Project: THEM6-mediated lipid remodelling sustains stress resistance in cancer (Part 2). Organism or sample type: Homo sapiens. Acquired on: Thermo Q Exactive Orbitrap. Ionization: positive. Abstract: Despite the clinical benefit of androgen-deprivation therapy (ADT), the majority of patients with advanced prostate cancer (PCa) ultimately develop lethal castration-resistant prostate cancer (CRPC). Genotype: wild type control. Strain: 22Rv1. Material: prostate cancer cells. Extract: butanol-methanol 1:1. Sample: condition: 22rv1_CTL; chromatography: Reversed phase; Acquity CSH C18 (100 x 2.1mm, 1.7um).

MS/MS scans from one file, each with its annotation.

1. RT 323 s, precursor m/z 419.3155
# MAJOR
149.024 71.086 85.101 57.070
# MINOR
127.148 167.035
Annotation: Formula C26H42O4 ([M+H]+), rings plus double bonds: 6. No structure assigned.
Peak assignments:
- 167.035 = C8H7O4+
- 149.024 = C8H5O3+
- 127.148 = C9H19+
- 85.101 = C6H13+
- 71.086 = C5H11+
- 57.070 = C4H9+

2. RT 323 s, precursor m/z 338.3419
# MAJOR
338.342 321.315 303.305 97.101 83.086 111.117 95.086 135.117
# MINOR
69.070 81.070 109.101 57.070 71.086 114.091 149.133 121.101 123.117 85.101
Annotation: FA 22:1 amide, C22H43NO, [M+H]+ (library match). Belongs to fatty acid amide.
Peak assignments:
- 338.342 = C22H44NO+ (precursor)
- 321.315 = C22H41O+ (NH3 lost)
- 303.305 = C22H39+ (H2O + NH3 lost)
- 149.133 = C11H17+
- 135.117 = C10H15+
- 123.117 = C9H15+
- 121.101 = C9H13+
- 114.091 = C6H12NO+
- 111.117 = C8H15+
- 109.101 = C8H13+
- 97.101 = C7H13+
- 95.086 = C7H11+
- 85.101 = C6H13+
- 83.086 = C6H11+
- 81.070 = C6H9+
- 71.086 = C5H11+
- 69.070 = C5H9+
- 57.070 = C4H9+

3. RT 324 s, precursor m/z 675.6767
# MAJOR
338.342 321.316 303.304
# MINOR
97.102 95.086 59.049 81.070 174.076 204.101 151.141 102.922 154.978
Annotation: The ion is C44H87N2O2+.
Peak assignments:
- 338.342 = C22H44NO+
- 321.316 = C22H41O+
- 303.304 = C22H39+
- 97.102 = C7H13+
- 95.086 = C7H11+
- 81.070 = C6H9+
- 59.049 = C3H7O+

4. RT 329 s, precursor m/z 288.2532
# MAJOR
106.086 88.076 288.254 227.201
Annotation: Level 2: Lauryl diethanolamide | C16H33NO3 | [M+H]+ | CCCCCCCCCCCC(=O)N(CCO)CCO Branching and double-bond position are not determined by this spectrum. Compound class: Fatty Acyls.
Peak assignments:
- 288.254 = C16H34NO3+ (precursor)
- 227.201 = C14H27O2+ (C2H7NO lost)
- 106.086 = C4H12NO2+
- 88.076 = C4H10NO+

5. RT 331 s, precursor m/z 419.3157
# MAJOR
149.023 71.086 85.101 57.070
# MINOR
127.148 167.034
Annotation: Precursor ion composition C26H43O4+; no structure assigned.
Peak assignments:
- 167.034 = C8H7O4+
- 149.023 = C8H5O3+
- 127.148 = C9H19+
- 85.101 = C6H13+
- 71.086 = C5H11+
- 57.070 = C4H9+

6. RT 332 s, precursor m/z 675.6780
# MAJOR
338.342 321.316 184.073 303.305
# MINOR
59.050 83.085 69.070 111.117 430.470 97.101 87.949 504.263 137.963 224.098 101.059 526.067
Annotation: The ion is C44H87N2O2+.
Peak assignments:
- 338.342 = C22H44NO+
- 321.316 = C22H41O+
- 303.305 = C22H39+
- 111.117 = C8H15+
- 97.101 = C7H13+
- 83.085 = C6H11+
- 69.070 = C5H9+
- 59.050 = C3H7O+

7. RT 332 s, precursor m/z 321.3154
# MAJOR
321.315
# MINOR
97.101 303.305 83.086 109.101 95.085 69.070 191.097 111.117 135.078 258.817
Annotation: The ion is C22H41O+.
Peak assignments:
- 321.315 = C22H41O+ (precursor)
- 303.305 = C22H39+ (H2O lost)
- 111.117 = C8H15+
- 109.101 = C8H13+
- 97.101 = C7H13+
- 95.085 = C7H11+
- 83.086 = C6H11+
- 69.070 = C5H9+

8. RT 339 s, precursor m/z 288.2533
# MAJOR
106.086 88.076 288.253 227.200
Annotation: Neutral formula C16H33NO3 ([M+H]+); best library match Lauryl diethanolamide, SMILES CCCCCCCCCCCC(=O)N(CCO)CCO. Branching and double-bond position are not determined by this spectrum. Compound class: Lipids and lipid-like molecules / Fatty Acyls.
Peak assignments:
- 288.253 = C16H34NO3+ (precursor)
- 227.200 = C14H27O2+ (C2H7NO lost)
- 106.086 = C4H12NO2+
- 88.076 = C4H10NO+

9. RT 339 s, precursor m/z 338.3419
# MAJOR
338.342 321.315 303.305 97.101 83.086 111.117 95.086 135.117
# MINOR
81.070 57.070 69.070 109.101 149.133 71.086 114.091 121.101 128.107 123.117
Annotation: Lipid FA 22:1 amide (C22H43NO, [M+H]+), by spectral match. Compound class: fatty acid amide.
Peak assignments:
- 338.342 = C22H44NO+ (precursor)
- 321.315 = C22H41O+ (NH3 lost)
- 303.305 = C22H39+ (H2O + NH3 lost)
- 149.133 = C11H17+
- 135.117 = C10H15+
- 128.107 = C7H14NO+
- 123.117 = C9H15+
- 121.101 = C9H13+
- 114.091 = C6H12NO+
- 111.117 = C8H15+
- 109.101 = C8H13+
- 97.101 = C7H13+
- 95.086 = C7H11+
- 83.086 = C6H11+
- 81.070 = C6H9+
- 71.086 = C5H11+
- 69.070 = C5H9+
- 57.070 = C4H9+

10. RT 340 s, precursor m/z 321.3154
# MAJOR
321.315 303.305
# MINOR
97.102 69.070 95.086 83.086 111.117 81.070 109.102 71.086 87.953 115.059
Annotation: The ion is C22H41O+.
Peak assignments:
- 321.315 = C22H41O+ (precursor)
- 303.305 = C22H39+ (H2O lost)
- 111.117 = C8H15+
- 109.102 = C8H13+
- 97.102 = C7H13+
- 95.086 = C7H11+
- 83.086 = C6H11+
- 81.070 = C6H9+
- 71.086 = C5H11+
- 69.070 = C5H9+

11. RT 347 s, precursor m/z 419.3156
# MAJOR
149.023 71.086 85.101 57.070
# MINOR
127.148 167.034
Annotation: Precursor ion composition C26H43O4+; no structure assigned.
Peak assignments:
- 149.023 = C8H5O3+
- 127.148 = C9H19+
- 85.101 = C6H13+
- 71.086 = C5H11+
- 57.070 = C4H9+

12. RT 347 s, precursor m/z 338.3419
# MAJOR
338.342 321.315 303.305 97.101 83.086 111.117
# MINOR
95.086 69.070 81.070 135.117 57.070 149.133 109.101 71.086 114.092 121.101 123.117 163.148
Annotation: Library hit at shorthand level: FA 22:1 amide | C22H43NO | [M+H]+.
Peak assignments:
- 338.342 = C22H44NO+ (precursor)
- 321.315 = C22H41O+ (NH3 lost)
- 303.305 = C22H39+ (H2O + NH3 lost)
- 163.148 = C12H19+
- 149.133 = C11H17+
- 135.117 = C10H15+
- 123.117 = C9H15+
- 121.101 = C9H13+
- 114.092 = C6H12NO+
- 111.117 = C8H15+
- 109.101 = C8H13+
- 97.101 = C7H13+
- 95.086 = C7H11+
- 83.086 = C6H11+
- 81.070 = C6H9+
- 71.086 = C5H11+
- 69.070 = C5H9+
- 57.070 = C4H9+

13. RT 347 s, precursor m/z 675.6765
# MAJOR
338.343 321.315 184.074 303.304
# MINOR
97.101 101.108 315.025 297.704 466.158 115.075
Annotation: The ion is C44H87N2O2+.
Peak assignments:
- 338.343 = C22H44NO+
- 321.315 = C22H41O+
- 303.304 = C22H39+
- 115.075 = C6H11O2+
- 97.101 = C7H13+

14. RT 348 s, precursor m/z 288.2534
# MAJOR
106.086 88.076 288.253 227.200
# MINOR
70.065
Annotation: [M+H]+ of C16H33NO3: Lauryl diethanolamide, CCCCCCCCCCCC(=O)N(CCO)CCO, or an isomer much like it.
Ranked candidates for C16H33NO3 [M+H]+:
- Lauryl diethanolamide, CCCCCCCCCCCC(=O)N(CCO)CCO 0.16
- something else 0.84
Peak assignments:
- 288.253 = C16H34NO3+ (precursor)
- 227.200 = C14H27O2+ (C2H7NO lost)
- 106.086 = C4H12NO2+
- 88.076 = C4H10NO+
- 70.065 = C4H8N+

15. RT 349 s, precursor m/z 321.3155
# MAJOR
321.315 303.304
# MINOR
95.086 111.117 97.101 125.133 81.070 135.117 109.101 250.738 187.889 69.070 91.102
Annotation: The ion is C22H41O+. Likely class: Fatty Acyls.
Peak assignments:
- 321.315 = C22H41O+ (precursor)
- 303.304 = C22H39+ (H2O lost)
- 135.117 = C10H15+
- 125.133 = C9H17+
- 111.117 = C8H15+
- 109.101 = C8H13+
- 97.101 = C7H13+
- 95.086 = C7H11+
- 81.070 = C6H9+
- 69.070 = C5H9+

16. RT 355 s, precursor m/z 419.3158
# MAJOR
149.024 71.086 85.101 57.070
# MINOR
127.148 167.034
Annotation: Precursor ion composition C26H43O4+; no structure assigned.
Peak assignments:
- 167.034 = C8H7O4+
- 149.024 = C8H5O3+
- 127.148 = C9H19+
- 85.101 = C6H13+
- 71.086 = C5H11+
- 57.070 = C4H9+

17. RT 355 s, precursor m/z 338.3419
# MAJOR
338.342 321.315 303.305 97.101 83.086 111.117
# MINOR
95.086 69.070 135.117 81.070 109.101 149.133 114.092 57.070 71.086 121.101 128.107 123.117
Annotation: [M+H]+ of FA 22:1 amide, C22H43NO; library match, given at the level the spectrum supports.
Peak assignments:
- 338.342 = C22H44NO+ (precursor)
- 321.315 = C22H41O+ (NH3 lost)
- 303.305 = C22H39+ (H2O + NH3 lost)
- 149.133 = C11H17+
- 135.117 = C10H15+
- 128.107 = C7H14NO+
- 123.117 = C9H15+
- 121.101 = C9H13+
- 114.092 = C6H12NO+
- 111.117 = C8H15+
- 109.101 = C8H13+
- 97.101 = C7H13+
- 95.086 = C7H11+
- 83.086 = C6H11+
- 81.070 = C6H9+
- 71.086 = C5H11+
- 69.070 = C5H9+
- 57.070 = C4H9+

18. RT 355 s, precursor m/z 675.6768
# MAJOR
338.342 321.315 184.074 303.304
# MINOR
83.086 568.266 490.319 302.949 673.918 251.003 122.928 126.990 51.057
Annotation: [2M+H]+ of FA 22:1 amide, C22H43NO. Another ion of the same compound would help confirm this.
Peak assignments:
- 338.342 = C22H44NO+
- 321.315 = C22H41O+
- 303.304 = C22H39+
- 83.086 = C6H11+

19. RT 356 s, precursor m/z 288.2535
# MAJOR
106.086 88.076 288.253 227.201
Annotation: [M+H]+ of C16H33NO3: Lauryl diethanolamide, CCCCCCCCCCCC(=O)N(CCO)CCO, or an isomer much like it.
Ranked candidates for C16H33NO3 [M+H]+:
- Lauryl diethanolamide, CCCCCCCCCCCC(=O)N(CCO)CCO 0.16
- something else 0.84
Peak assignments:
- 288.253 = C16H34NO3+ (precursor)
- 227.201 = C14H27O2+ (C2H7NO lost)
- 106.086 = C4H12NO2+
- 88.076 = C4H10NO+

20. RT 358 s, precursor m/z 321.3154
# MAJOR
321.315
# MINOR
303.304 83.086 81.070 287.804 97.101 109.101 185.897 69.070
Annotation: The ion is C22H41O+.
Peak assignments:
- 321.315 = C22H41O+ (precursor)
- 303.304 = C22H39+ (H2O lost)
- 109.101 = C8H13+
- 97.101 = C7H13+
- 83.086 = C6H11+
- 81.070 = C6H9+
- 69.070 = C5H9+

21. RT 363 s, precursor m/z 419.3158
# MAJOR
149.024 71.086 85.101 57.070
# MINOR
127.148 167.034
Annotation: Precursor ion composition C26H43O4+; no structure assigned.
Peak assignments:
- 149.024 = C8H5O3+
- 127.148 = C9H19+
- 85.101 = C6H13+
- 71.086 = C5H11+
- 57.070 = C4H9+

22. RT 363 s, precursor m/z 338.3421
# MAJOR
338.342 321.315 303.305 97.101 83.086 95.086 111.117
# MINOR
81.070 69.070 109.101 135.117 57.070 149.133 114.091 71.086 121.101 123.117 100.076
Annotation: C22H43NO, seen as [M+H]+: FA 22:1 amide. Compound class: fatty acid amide.
Peak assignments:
- 338.342 = C22H44NO+ (precursor)
- 321.315 = C22H41O+ (NH3 lost)
- 303.305 = C22H39+ (H2O + NH3 lost)
- 149.133 = C11H17+
- 135.117 = C10H15+
- 123.117 = C9H15+
- 121.101 = C9H13+
- 114.091 = C6H12NO+
- 111.117 = C8H15+
- 109.101 = C8H13+
- 100.076 = C5H10NO+
- 97.101 = C7H13+
- 95.086 = C7H11+
- 83.086 = C6H11+
- 81.070 = C6H9+
- 71.086 = C5H11+
- 69.070 = C5H9+
- 57.070 = C4H9+

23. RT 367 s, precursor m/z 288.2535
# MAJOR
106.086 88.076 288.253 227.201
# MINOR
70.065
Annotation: [M+H]+, C16H33NO3, CCCCCCCCCCCC(=O)N(CCO)CCO, Lauryl diethanolamide [level 2] The spectrum does not place double bonds or branches.
Peak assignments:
- 288.253 = C16H34NO3+ (precursor)
- 227.201 = C14H27O2+ (C2H7NO lost)
- 106.086 = C4H12NO2+
- 88.076 = C4H10NO+
- 70.065 = C4H8N+

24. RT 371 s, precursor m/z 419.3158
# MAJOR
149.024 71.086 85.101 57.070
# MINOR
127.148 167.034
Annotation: Formula only (level 4): ion C26H43O4+; adduct uncertain.
Peak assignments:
- 149.024 = C8H5O3+
- 127.148 = C9H19+
- 85.101 = C6H13+
- 71.086 = C5H11+
- 57.070 = C4H9+

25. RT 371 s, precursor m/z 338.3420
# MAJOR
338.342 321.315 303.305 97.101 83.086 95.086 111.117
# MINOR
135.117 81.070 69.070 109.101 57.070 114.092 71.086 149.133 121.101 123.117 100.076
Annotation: FA 22:1 amide, C22H43NO, [M+H]+ (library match). (fatty acid amide).
Peak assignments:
- 338.342 = C22H44NO+ (precursor)
- 321.315 = C22H41O+ (NH3 lost)
- 303.305 = C22H39+ (H2O + NH3 lost)
- 149.133 = C11H17+
- 135.117 = C10H15+
- 123.117 = C9H15+
- 121.101 = C9H13+
- 114.092 = C6H12NO+
- 111.117 = C8H15+
- 109.101 = C8H13+
- 100.076 = C5H10NO+
- 97.101 = C7H13+
- 95.086 = C7H11+
- 83.086 = C6H11+
- 81.070 = C6H9+
- 71.086 = C5H11+
- 69.070 = C5H9+
- 57.070 = C4H9+

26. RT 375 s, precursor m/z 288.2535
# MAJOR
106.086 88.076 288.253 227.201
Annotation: C16H33NO3, seen as [M+H]+. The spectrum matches Lauryl diethanolamide, CCCCCCCCCCCC(=O)N(CCO)CCO (MSI level 2). Chain, branch and double-bond positions are not determined. Belongs to Fatty Acyls.
Peak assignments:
- 288.253 = C16H34NO3+ (precursor)
- 227.201 = C14H27O2+ (C2H7NO lost)
- 106.086 = C4H12NO2+
- 88.076 = C4H10NO+

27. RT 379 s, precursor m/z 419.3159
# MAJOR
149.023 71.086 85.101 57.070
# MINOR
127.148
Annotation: Level 4: C26H43O4+.
Peak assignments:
- 149.023 = C8H5O3+
- 127.148 = C9H19+
- 85.101 = C6H13+
- 71.086 = C5H11+
- 57.070 = C4H9+

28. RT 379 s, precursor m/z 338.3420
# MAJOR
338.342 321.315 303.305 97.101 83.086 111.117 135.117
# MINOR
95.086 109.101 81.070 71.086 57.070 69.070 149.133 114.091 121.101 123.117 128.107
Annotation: FA 22:1 amide, C22H43NO, [M+H]+ (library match). (fatty acid amide).
Peak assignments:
- 338.342 = C22H44NO+ (precursor)
- 321.315 = C22H41O+ (NH3 lost)
- 303.305 = C22H39+ (H2O + NH3 lost)
- 149.133 = C11H17+
- 135.117 = C10H15+
- 128.107 = C7H14NO+
- 123.117 = C9H15+
- 121.101 = C9H13+
- 114.091 = C6H12NO+
- 111.117 = C8H15+
- 109.101 = C8H13+
- 97.101 = C7H13+
- 95.086 = C7H11+
- 83.086 = C6H11+
- 81.070 = C6H9+
- 71.086 = C5H11+
- 69.070 = C5H9+
- 57.070 = C4H9+

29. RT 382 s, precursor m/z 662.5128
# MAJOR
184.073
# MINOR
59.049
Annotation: Lipid: PC O-28:1 (C36H72NO7P, [M+H]+).
Peak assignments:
- 184.073 = C5H15NO4P+
